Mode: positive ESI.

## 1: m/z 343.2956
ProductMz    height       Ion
  105.034        21
  240.233       999 C15H30NO+
  241.234       137
Assignment: The ion is C19H39N2O3+. Likely class: Carboxylic acids and derivatives. Retention time: 15.1 min. Energy setting: 15.

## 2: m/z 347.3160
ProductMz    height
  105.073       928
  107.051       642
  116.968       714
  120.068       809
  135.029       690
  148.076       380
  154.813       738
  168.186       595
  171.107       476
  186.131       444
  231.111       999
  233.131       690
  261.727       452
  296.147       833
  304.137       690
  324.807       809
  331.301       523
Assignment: No annotation. Retention time: 16.6 min. Energy setting: 15.

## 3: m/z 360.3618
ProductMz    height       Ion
   91.055       186   C7H7+
   92.058        21
  268.300       526 C18H38N+
  269.302       107
  360.362       999 precursor
Assignment: [M]+ of C25H46N: Cetalkonium, CCCCCCCCCCCCCCCC[N+](C)(C)Cc1ccccc1, or an isomer much like it. Likely class: Benzene and substituted derivatives. Retention time: 16.5 min. Energy setting: 15.
Possible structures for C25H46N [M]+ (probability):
  97% Cetalkonium, CCCCCCCCCCCCCCCC[N+](C)(C)Cc1ccccc1
  3% none of these

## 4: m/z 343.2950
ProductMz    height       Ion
  240.233       999 C15H30NO+
  241.236       172
Assignment: The ion is C19H39N2O3+. Likely class: Carboxylic acids and derivatives. Retention time: 14.9 min. Energy setting: 15.

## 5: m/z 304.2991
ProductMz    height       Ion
   81.068        87   C6H9+
   91.054       440   C7H7+
   92.058       149
   95.086       287  C7H11+
   97.076        38
   99.007       136
  105.069       161   C8H9+
  121.066        63
  125.966        90
  133.100        93 C10H13+
  145.098        41
  160.124        79
  168.079        46
  168.154        65
  175.077        55
  199.111       115
  212.237       494 C14H30N+
  213.121        52
  213.235       276
  231.085        71
  259.206       153
  281.095       279
  290.844        60
  294.792        44
  304.298       999 precursor
Assignment: [M]+ of C21H38N: Benzododecinium, CCCCCCCCCCCC[N+](C)(C)Cc1ccccc1, or an isomer much like it. Likely class: Benzene and substituted derivatives. Retention time: 15.2 min. Energy setting: 15.
Possible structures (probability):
  44% Benzododecinium, CCCCCCCCCCCC[N+](C)(C)Cc1ccccc1 as [M]+
  6% N-benzyltetradecan-1-amine, CCCCCCCCCCCCCCNCc1ccccc1 as [M+H]+
  50% none of these

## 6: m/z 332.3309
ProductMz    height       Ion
   91.055       296   C7H7+
   92.058        27
  240.268       710 C16H34N+
  241.272        98
  332.331       999 precursor
Assignment: [M]+ of C23H42N: Benzyl-dimethyl-tetradecylammonium, CCCCCCCCCCCCCC[N+](C)(C)Cc1ccccc1, or an isomer much like it. Likely class: Benzene and substituted derivatives. Retention time: 15.6 min. Energy setting: 15.
Possible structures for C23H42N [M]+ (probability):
  48% Benzyl-dimethyl-tetradecylammonium, CCCCCCCCCCCCCC[N+](C)(C)Cc1ccccc1
  52% none of these

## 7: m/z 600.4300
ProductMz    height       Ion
   89.061        29
  227.201       999 C14H27O2+
  228.205       124
  229.209        38
  399.703        25
  555.734        22
  583.401        45 C29H59O11+
Assignment: Ion C29H62NO11+, likely [M+NH4]+ of C29H58O11; structure open. Retention time: 16.0 min. Energy setting: 15.
Possible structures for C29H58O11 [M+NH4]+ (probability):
  5% CCCCCCCCCCCC(=O)OCCOCCOCCOCCOCC(O)COCCOCCOCCO (in silico)
  4% CCCCCCCCCCCC(=O)OCCOCC(O)COCCOCCOCCOCCOCCOCCO (in silico)
  3% CCCCCCCCCCCC(=O)OCCOCCOCCOCCOCCOCCOCCOCC(O)CO (in silico)
  3% CCCCCCCCCCCC(=O)OCCOCCOCCOCC(O)COCCOCCOCCOCCO (in silico)
  85% none of these

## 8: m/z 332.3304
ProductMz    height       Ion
   69.056        19
   91.055       296   C7H7+
  100.911        36
  119.087        17
  141.017        24
  148.112        18
  156.078        14
  171.063        42
  174.932        34
  198.054        15
  200.961        25
  208.031        27
  228.164        48
  230.109        36
  230.181        25
  232.077        43
  235.072        15
  240.268       637 C16H34N+
  241.013        30
  241.274       100
  259.123        20
  269.135        21
  270.270        18
  332.330       999 precursor
Assignment: [M]+ of C23H42N: Benzyl-dimethyl-tetradecylammonium, CCCCCCCCCCCCCC[N+](C)(C)Cc1ccccc1, or an isomer much like it. Likely class: Benzene and substituted derivatives. Retention time: 16.1 min. Energy setting: 15.
Possible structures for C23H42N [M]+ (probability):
  46% Benzyl-dimethyl-tetradecylammonium, CCCCCCCCCCCCCC[N+](C)(C)Cc1ccccc1
  54% none of these

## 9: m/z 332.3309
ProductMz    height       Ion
   76.076        20
   91.055       193   C7H7+
   92.058        46
  105.073        88
  119.084        76  C9H11+
  120.862        21
  140.948        35
  170.937        28
  186.107        28
  193.097        28
  194.078        43
  197.875        24
  201.165        21
  217.069        36
  224.141        40
  224.232        27
  224.882        19
  239.106        39
  240.269       794 C16H34N+
  241.273       100
  243.999        39
  253.146        25
  257.155        29
  269.111        32
  279.133        28
  283.090        20
  283.227        75
  299.279        27
  316.079        66
  332.331       999 precursor
Assignment: [M]+ of C23H42N: Benzyl-dimethyl-tetradecylammonium, CCCCCCCCCCCCCC[N+](C)(C)Cc1ccccc1, or an isomer much like it. Likely class: Benzene and substituted derivatives. Retention time: 16.3 min. Energy setting: 15.
Possible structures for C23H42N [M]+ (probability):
  44% Benzyl-dimethyl-tetradecylammonium, CCCCCCCCCCCCCC[N+](C)(C)Cc1ccccc1
  56% none of these

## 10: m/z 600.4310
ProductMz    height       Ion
  101.059        27
  227.200       999 C14H27O2+
  228.058        20
  228.204       207
  229.209        56
Assignment: Ion C29H62NO11+, likely [M+NH4]+ of C29H58O11; structure open. Retention time: 15.8 min. Energy setting: 15.
Possible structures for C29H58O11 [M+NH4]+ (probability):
  5% CCCCCCCCCCCC(=O)OCCOCCOCCOCCOCC(O)COCCOCCOCCO (in silico)
  4% CCCCCCCCCCCC(=O)OCCOCC(O)COCCOCCOCCOCCOCCOCCO (in silico)
  3% CCCCCCCCCCCC(=O)OCCOCCOCCOCCOCCOCCOCCOCC(O)CO (in silico)
  3% CCCCCCCCCCCC(=O)OCCOCCOCCOCC(O)COCCOCCOCCOCCO (in silico)
  85% none of these

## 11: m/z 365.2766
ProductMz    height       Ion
   84.045       106 C4H6NO+
   92.056       124
  105.071       206   C8H9+
  121.067       153
  125.037       165
  132.990       129
  136.920       259
  145.104       341
  163.152       188
  167.084       135
  201.075        94
  213.148       176
  213.166       147
  220.975       117
  229.195       106 C17H25+
  240.233       999 C15H30NO+
  241.235       288
  255.991       218
  258.922       306
  259.192       229
  262.214       654
  263.220        88
  268.104       141
  281.233       124
  287.195       141
  292.976       100
  307.275       796 C19H35N2O+
  316.245       112
  318.141       135
  327.172       100
  337.689       124
  357.272        88
  365.272       118 precursor
Assignment: [M+Na]+ of C19H38N2O3: Lauramidopropyl betaine, CCCCCCCCCCCC(=O)NCCC[N+](C)(C)CC(=O)[O-], or an isomer much like it. Retention time: 15.0 min. Energy setting: 15.
Possible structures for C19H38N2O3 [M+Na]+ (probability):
  100% Lauramidopropyl betaine, CCCCCCCCCCCC(=O)NCCC[N+](C)(C)CC(=O)[O-]
  0% none of these

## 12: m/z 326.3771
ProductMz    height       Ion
   95.087         6
   97.075         7
  123.082        12
  129.069         5
  132.942         6
  146.954         9
  147.078        10
  174.069         6
  181.170         5
  183.078         5
  184.207        13 C12H26N+
  186.222       139 C12H28N+
  187.224        27
  187.229        21
  211.202         7
  221.095         5
  241.070         6
  248.987         8
  251.147         7
  267.027         5
  268.265        50
  269.266        10
  283.031         6
  308.259         6
  326.377       999 precursor
Assignment: [M]+ of C22H48N: Didecyl-dimethylammonium, CCCCCCCCCC[N+](C)(C)CCCCCCCCCC, or an isomer much like it. Likely class: Organonitrogen compounds. Retention time: 15.8 min. Energy setting: 15.
Possible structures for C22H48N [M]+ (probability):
  44% Didecyl-dimethylammonium, CCCCCCCCCC[N+](C)(C)CCCCCCCCCC
  56% none of these

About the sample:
Acquired on: Waters SYNAPT G2-S
